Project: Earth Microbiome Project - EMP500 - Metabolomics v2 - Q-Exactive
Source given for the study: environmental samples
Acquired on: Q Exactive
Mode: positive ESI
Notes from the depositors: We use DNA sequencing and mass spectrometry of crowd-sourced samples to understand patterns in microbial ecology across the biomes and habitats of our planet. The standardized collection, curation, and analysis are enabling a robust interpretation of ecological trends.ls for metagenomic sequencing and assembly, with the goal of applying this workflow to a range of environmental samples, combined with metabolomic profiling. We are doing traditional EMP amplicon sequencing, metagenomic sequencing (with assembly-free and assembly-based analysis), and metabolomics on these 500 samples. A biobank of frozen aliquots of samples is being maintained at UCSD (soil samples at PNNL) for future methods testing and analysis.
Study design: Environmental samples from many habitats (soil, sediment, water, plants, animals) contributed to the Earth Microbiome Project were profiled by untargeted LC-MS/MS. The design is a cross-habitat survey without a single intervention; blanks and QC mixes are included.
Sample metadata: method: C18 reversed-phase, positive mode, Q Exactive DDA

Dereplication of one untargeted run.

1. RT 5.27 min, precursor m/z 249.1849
67.0546:20[C5H7+] 79.0544:21[C6H7+] 81.0700:24[C6H9+] 93.0699:45[C7H9+] 95.0855:29[C7H11+] 107.0855:33[C8H11+] 121.1012:72 133.1012:26 135.1168:26 137.0961:22[C9H13O+] 147.1168:21 203.1795:29 231.1744:20[C16H23O+] 249.1851:100[C16H25O2+ (precursor)]
What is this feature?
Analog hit: FA 18:4 | [M+H]+ | delta -28.0313 | -C2H4. So [M+H]+ of C16H24O2. Suggests C2H4 fewer (chain two carbons shorter). Treat the relationship as a lead only.

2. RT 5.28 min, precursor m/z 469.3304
81.0701:63[C6H9+] 95.0856:96[C7H11+] 107.0855:84[C8H11+] 109.1012:95[C8H13+] 119.0855:80[C9H11+] 121.1012:79 133.1011:67 145.1012:59 147.1167:60 159.1168:60 173.1325:52[C13H17+] 187.1480:64[C14H19+] 451.3254:62 469.3311:100[C30H45O4+ (precursor)]
Which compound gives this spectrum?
Composition C30H45O4+; not identified further. Likely class: Prenol lipids. (p = 1.00)

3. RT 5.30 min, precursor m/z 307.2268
81.0701:21[C6H9+] 83.0856:15[C6H11+] 93.0699:17[C7H9+] 95.0492:16[C6H7O+] 95.0855:21[C7H11+] 111.0804:13[C7H11O+] 119.0855:14[C9H11+] 137.0960:17[C9H13O+] 177.0910:100[C11H13O2+] 205.1224:17[C13H17O2+] 261.1849:24[C17H25O2+] 275.2006:21[C18H27O2+] 289.1796:36 307.2270:14[C19H31O3+ (precursor)]
What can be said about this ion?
Composition C19H31O3+; not identified further. (p = 1.00)

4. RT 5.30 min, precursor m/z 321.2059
57.0704:31[C4H9+] 83.0856:14[C6H11+] 85.0649:38[C5H9O+] 93.0699:9[C7H9+] 107.0491:10[C7H7O+] 111.0804:13[C7H11O+] 137.0960:8[C9H13O+] 177.0909:100[C11H13O2+] 187.1116:11[C13H15O+] 189.1120:14[C9H17O4+] 205.1223:69[C13H17O2+] 243.1743:8[C17H23O+] 289.1797:18[C18H25O3+] 321.2053:23[C19H29O4+ (precursor)]
Which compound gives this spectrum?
C19H29O4+; most likely C19H28O4 as [M+H]+. No structure assigned. (p = 0.79)

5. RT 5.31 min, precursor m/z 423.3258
69.0702:26[C5H9+] 81.0700:33[C6H9+] 93.0699:21[C7H9+] 95.0855:49[C7H11+] 107.0855:36[C8H11+] 109.1012:40[C8H13+] 119.0855:21[C9H11+] 121.1011:28 123.1167:22 135.1167:20 145.1012:22 159.1168:21 405.3161:37[C29H41O+] 423.3277:100[C29H43O2+ (precursor)]
Identity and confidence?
Composition C29H43O2+; not identified further. (p = 1.00)

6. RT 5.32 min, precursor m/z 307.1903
81.0700:10[C6H9+] 83.0493:8[C5H7O+] 83.0857:9[C6H11+] 93.0699:10[C7H9+] 95.0856:9[C7H11+] 111.0441:11[C6H7O2+] 137.0960:9[C9H13O+] 177.0910:100[C11H13O2+] 187.1117:8[C13H15O+] 205.1223:14 243.1744:10[C17H23O+] 271.1691:8[C18H23O2+] 275.2003:8 289.1798:25[C18H25O3+]
What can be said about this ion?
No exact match. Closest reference: FA 18:2;O3 ([M+H-2H2O]+ 293.2111), shifted by +13.9793 (+O -H2). Ion formula C18H27O4+. Treat the relationship as a lead only.

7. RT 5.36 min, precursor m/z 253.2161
55.0547:40[C4H7+] 67.0546:47[C5H7+] 69.0702:85[C5H9+] 81.0700:90[C6H9+] 83.0856:74[C6H11+] 93.0699:38[C7H9+] 95.0855:100[C7H11+] 97.1012:68[C7H13+] 109.1012:52[C8H13+] 121.1012:72 133.1011:43 135.1168:64 217.1951:52[C16H25+] 253.2167:43[C16H29O2+ (precursor)]
Which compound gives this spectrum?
Composition C16H29O2+; not identified further. Likely class: Fatty Acyls. (p = 1.00)

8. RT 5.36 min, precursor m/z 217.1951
81.0700:16[C6H9+] 93.0699:15[C7H9+] 95.0855:23[C7H11+] 105.0699:18[C8H9+] 107.0855:16[C8H11+] 109.1012:16[C8H13+] 119.0855:25[C9H11+] 121.1011:31 133.1011:35 135.1167:31 147.1167:31 161.1324:29 175.1481:15[C13H19+] 217.1951:100[C16H25+ (precursor)]
What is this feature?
Composition C16H25+; not identified further. (p = 1.00)

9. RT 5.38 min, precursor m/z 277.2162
67.0546:21[C5H7+] 79.0544:18[C6H7+] 81.0701:23[C6H9+] 93.0699:31[C7H9+] 95.0855:17[C7H11+] 107.0855:23[C8H11+] 109.1012:13[C8H13+] 121.1011:18 133.1011:10 135.1167:23 147.1167:11 149.1325:16[C11H17+] 259.2057:11[C18H27O+] 277.2162:100[C18H29O2+ (precursor)]
What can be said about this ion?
Composition C18H29O2+; not identified further. (p = 1.00)

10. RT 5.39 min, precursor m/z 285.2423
69.0702:21[C5H9+] 81.0701:20[C6H9+] 83.0857:17[C6H11+] 95.0855:23[C7H11+] 97.1012:17[C7H13+] 107.0855:12[C8H11+] 109.1011:13[C8H13+] 121.1012:16 133.1011:100 135.1167:16 147.1168:14 217.1950:17[C16H25+] 235.2055:12[C16H27O+] 267.1745:19
Identity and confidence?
Composition C17H33O3+; not identified further. (p = 1.00)

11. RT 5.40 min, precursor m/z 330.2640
55.0548:11[C4H7+] 67.0545:9[C5H7+] 79.0543:7[C6H7+] 81.0701:13[C6H9+] 83.0857:15[C6H11+] 93.0699:9[C7H9+] 95.0857:7[C7H11+] 97.1012:49[C7H13+] 107.0855:15[C8H11+] 109.1014:7[C8H13+] 125.0961:66[C8H13O+] 171.1015:14[C9H15O3+] 189.1121:100[C9H17O4+] 277.2163:42[C18H29O2+]
Annotation?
Composition C18H36NO4+; not identified further. Likely class: Fatty Acyls. (p = 1.00)

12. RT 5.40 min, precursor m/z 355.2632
81.0700:29[C6H9+] 95.0855:77[C7H11+] 109.1012:38[C8H13+] 119.0855:91[C9H11+] 121.1011:42 133.1011:41 147.1167:52 159.1168:74 161.1324:82 173.1325:34[C13H17+] 177.1636:24[C13H21+] 187.1481:30[C14H19+] 309.2575:80[C23H33+] 355.2629:100[C24H35O2+ (precursor)]
What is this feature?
Composition C24H35O2+; not identified further. (p = 0.99)

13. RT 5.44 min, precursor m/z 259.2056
81.0701:14[C6H9+] 91.0543:12[C7H7+] 95.0855:14[C7H11+] 105.0699:19[C8H9+] 107.0491:23[C7H7O+] 119.0855:16[C9H11+] 133.0647:43[C9H9O+] 145.1012:12 147.0804:22[C10H11O+] 147.1168:13 161.1325:16 171.1169:12[C13H15+] 241.1951:31[C18H25+] 259.2057:100[C18H27O+ (precursor)]
What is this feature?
Composition C18H27O+; not identified further. (p = 1.00)

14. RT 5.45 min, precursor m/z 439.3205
69.0702:34[C5H9+] 81.0701:48[C6H9+] 95.0856:74[C7H11+] 107.0855:57[C8H11+] 109.1012:62[C8H13+] 119.0856:36[C9H11+] 121.1011:53 133.1011:43 135.1168:40 147.1168:34 157.1013:33[C12H13+] 159.1169:45 421.3062:46 439.3181:100[C29H43O3+ (precursor)]
What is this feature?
Composition C29H43O3+; not identified further. Likely class: Prenol lipids. (p = 0.99)

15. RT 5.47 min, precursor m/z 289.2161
81.0701:30[C6H9+] 91.0543:23[C7H7+] 95.0856:23[C7H11+] 105.0700:41[C8H9+] 119.0856:45[C9H11+] 131.0855:21 133.1012:39 145.1012:29 147.1169:43 159.1169:41 161.1325:28 173.1326:26[C13H17+] 257.1903:24[C18H25O+] 289.2162:100[C19H29O2+ (precursor)]
Identity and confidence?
Composition C19H29O2+; not identified further. (p = 1.00)

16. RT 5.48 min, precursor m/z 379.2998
69.0702:20[C5H9+] 81.0701:12[C6H9+] 95.0856:20[C7H11+] 109.1013:21[C8H13+] 131.0856:11 133.1013:9 173.0962:17[C12H13O+] 183.1168:9[C14H15+] 210.1404:13[C16H18+•] 211.1481:9[C16H19+] 227.1432:15[C16H19O+] 267.1748:13[C19H23O+] 321.2577:11[C24H33+] 379.2988:100[C27H39O+ (precursor)]
Best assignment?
Tentative composition C27H39O+. This ion alone may not settle the call. (p = 0.86)

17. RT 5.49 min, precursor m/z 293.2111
55.0548:14[C4H7+] 81.0701:17[C6H9+] 83.0857:17[C6H11+] 93.0699:15[C7H9+] 95.0492:100[C6H7O+] 121.1012:11 131.0856:12 145.1011:13 149.0962:48[C10H13O+] 163.1118:42[C11H15O+] 191.1066:14[C12H15O2+] 209.1173:40[C12H17O3+] 275.2006:15[C18H27O2+] 293.2112:45[C18H29O3+ (precursor)]
What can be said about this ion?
Composition C18H29O3+; not identified further. (p = 1.00)

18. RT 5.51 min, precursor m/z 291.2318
67.0546:37[C5H7+] 79.0544:32[C6H7+] 81.0701:56[C6H9+] 93.0700:57[C7H9+] 95.0856:47[C7H11+] 107.0492:23[C7H7O+] 107.0856:42[C8H11+] 121.1012:74 125.0961:30[C8H13O+] 135.1168:100 149.1326:33[C11H17+] 177.1274:24[C12H17O+] 245.1901:58[C17H25O+] 291.2317:76[C19H31O2+ (precursor)]
What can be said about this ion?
Composition C19H31O2+; not identified further. (p = 1.00)

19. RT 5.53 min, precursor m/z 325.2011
55.0184:52[C3H3O+] 55.0547:33[C4H7+] 67.0546:31[C5H7+] 79.0544:25[C6H7+] 81.0701:56[C6H9+] 83.0857:26[C6H11+] 93.0699:28[C7H9+] 95.0855:36[C7H11+] 109.0285:100[C6H5O2+] 111.0804:79[C7H11O+] 125.0961:29[C8H13O+] 137.0961:31[C9H13O+] 193.1223:75[C12H17O2+] 293.2110:32
What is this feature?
Composition C18H29O5+; not identified further. (p = 0.99)

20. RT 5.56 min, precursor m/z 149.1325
55.0548:3[C4H7+] 67.0546:21[C5H7+] 69.0702:9[C5H9+] 79.0544:18[C6H7+] 81.0701:51[C6H9+] 83.0856:4[C6H11+] 91.0542:4[C7H7+] 93.0699:48[C7H9+] 95.0855:7[C7H11+] 105.0337:1 105.0699:2 107.0855:45[C8H11+] 121.1012:19 149.1326:100[C11H17+ (precursor)]
Best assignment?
Composition C11H17+; not identified further. (p = 1.00)

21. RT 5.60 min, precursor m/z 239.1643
55.0184:44[C3H3O+] 55.0548:28[C4H7+] 67.0546:23[C5H7+] 79.0544:33[C6H7+] 81.0701:26[C6H9+] 95.0492:42[C6H7O+] 97.1012:28[C7H13+] 119.0856:23[C9H11+] 123.0441:51[C7H7O2+] 125.0961:100[C8H13O+] 151.0755:56[C9H11O2+] 175.1483:19[C13H19+] 193.1587:34[C13H21O+] 221.1536:29[C14H21O2+]
Best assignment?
Composition C14H23O3+; not identified further. (p = 1.00)

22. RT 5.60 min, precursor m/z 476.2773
55.0548:4 57.0340:5[C3H5O+] 67.0546:16[C5H7+] 69.0702:5[C5H9+] 79.0544:7[C6H7+] 81.0701:20[C6H9+] 93.0699:11[C7H9+] 95.0856:18[C7H11+] 107.0856:7[C8H11+] 109.1012:10[C8H13+] 119.0855:3 121.1012:8 135.1168:4 335.2581:100[C21H35O3+]
What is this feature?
LPE 18:3, C23H42NO7P, [M+H]+; lysophosphatidylethanolamine by its class-specific fragments.

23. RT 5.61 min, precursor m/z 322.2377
67.0546:4[C5H7+] 80.0497:4[C5H6N+] 94.0652:6[C6H8N+] 95.0856:17[C7H11+] 120.0808:4[C8H10N+] 162.1278:5[C11H16N+] 174.1277:4[C12H16N+] 176.1434:4[C12H18N+] 192.1382:6[C12H18NO+] 208.1332:7[C12H18NO2+] 234.1492:12[C14H20NO2+] 272.2009:14[C18H26NO+] 290.2115:80[C18H28NO2+] 322.2381:100[C19H32NO3+ (precursor)]
What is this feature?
Composition C19H32NO3+; not identified further. (p = 0.99)

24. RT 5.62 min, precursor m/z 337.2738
55.0547:38[C4H7+] 57.0340:33[C3H5O+] 67.0546:77[C5H7+] 69.0702:63[C5H9+] 79.0544:19[C6H7+] 81.0700:96[C6H9+] 83.0857:37[C6H11+] 93.0699:27[C7H9+] 95.0855:78[C7H11+] 97.1012:21[C7H13+] 107.0855:19[C8H11+] 109.1012:36[C8H13+] 123.1168:16 337.2733:100[C21H37O3+ (precursor)]
What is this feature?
Composition C21H37O3+; not identified further. (p = 1.00)

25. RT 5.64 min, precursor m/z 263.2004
67.0546:37[C5H7+] 69.0702:36[C5H9+] 79.0544:34[C6H7+] 81.0700:48[C6H9+] 91.0542:40[C7H7+] 93.0699:59[C7H9+] 105.0698:40[C8H9+] 119.0855:41[C9H11+] 133.1011:72 147.1167:58 151.1117:30[C10H15O+] 161.1324:36 217.1951:76[C16H25+] 263.2005:100[C17H27O2+ (precursor)]
Which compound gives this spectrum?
Composition C17H27O2+; not identified further. (p = 1.00)

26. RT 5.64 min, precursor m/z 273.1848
91.0542:15[C7H7+] 93.0699:15[C7H9+] 105.0699:17[C8H9+] 129.0698:16[C10H9+] 143.0855:18[C11H11+] 145.1011:14 157.1012:15[C12H13+] 171.1167:30[C13H15+] 175.1117:18[C12H15O+] 185.1324:15[C14H17+] 227.1794:39[C17H23+] 245.1900:72[C17H25O+] 255.1743:22[C18H23O+] 273.1848:100[C18H25O2+ (precursor)]
Best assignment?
Composition C18H25O2+; not identified further. (p = 1.00)

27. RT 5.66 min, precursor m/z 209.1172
67.0546:8[C5H7+] 81.0701:20[C6H9+] 93.0700:11[C7H9+] 95.0492:100[C6H7O+] 95.0855:9[C7H11+] 107.0856:12[C8H11+] 109.0648:8[C7H9O+] 121.1012:12 131.0855:12 145.1012:9 149.0962:42[C10H13O+] 163.1117:14[C11H15O+] 191.1066:8[C12H15O2+] 209.1169:12[C12H17O3+ (precursor)]
What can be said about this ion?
Composition C12H17O3+; not identified further. (p = 1.00)

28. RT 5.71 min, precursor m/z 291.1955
71.0858:33[C5H11+] 81.0701:27[C6H9+] 93.0699:28[C7H9+] 95.0855:24[C7H11+] 99.0804:34[C6H11O+] 107.0855:25[C8H11+] 121.1012:27 135.1167:25 149.1325:25[C11H17+] 175.1115:21[C12H15O+] 193.1222:30[C12H17O2+] 245.1900:46[C17H25O+] 273.1849:19[C18H25O2+] 291.1953:100[C18H27O3+ (precursor)]
Which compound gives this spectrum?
Composition C18H27O3+; not identified further. (p = 1.00)

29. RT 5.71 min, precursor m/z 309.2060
67.0546:92[C5H7+] 79.0544:47[C6H7+] 81.0701:100[C6H9+] 83.0857:82[C6H11+] 93.0700:69[C7H9+] 95.0856:77[C7H11+] 107.0855:60[C8H11+] 109.1013:46[C8H13+] 111.0805:48[C7H11O+] 121.1012:58 133.1012:45 135.1168:48 147.1168:42 277.2163:90
Identity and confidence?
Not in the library, but it fragments like FA 18:3;O offset by +13.9793 = +O -H2. Likely C18H28O4, observed as [M+H]+. Most simply CH2 oxidized to a carbonyl, position undetermined. The link is tentative.

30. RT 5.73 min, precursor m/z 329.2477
81.0701:13[C6H9+] 95.0856:17[C7H11+] 107.0855:12[C8H11+] 109.1013:14[C8H13+] 119.0855:11[C9H11+] 121.1012:14 123.0804:36[C8H11O+] 133.1013:12 145.1014:11 159.1168:12 173.1326:13[C13H17+] 187.1480:13[C14H19+] 311.2363:62[C22H31O+] 329.2466:100[C22H33O2+ (precursor)]
Best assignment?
Composition C22H33O2+; not identified further. (p = 1.00)
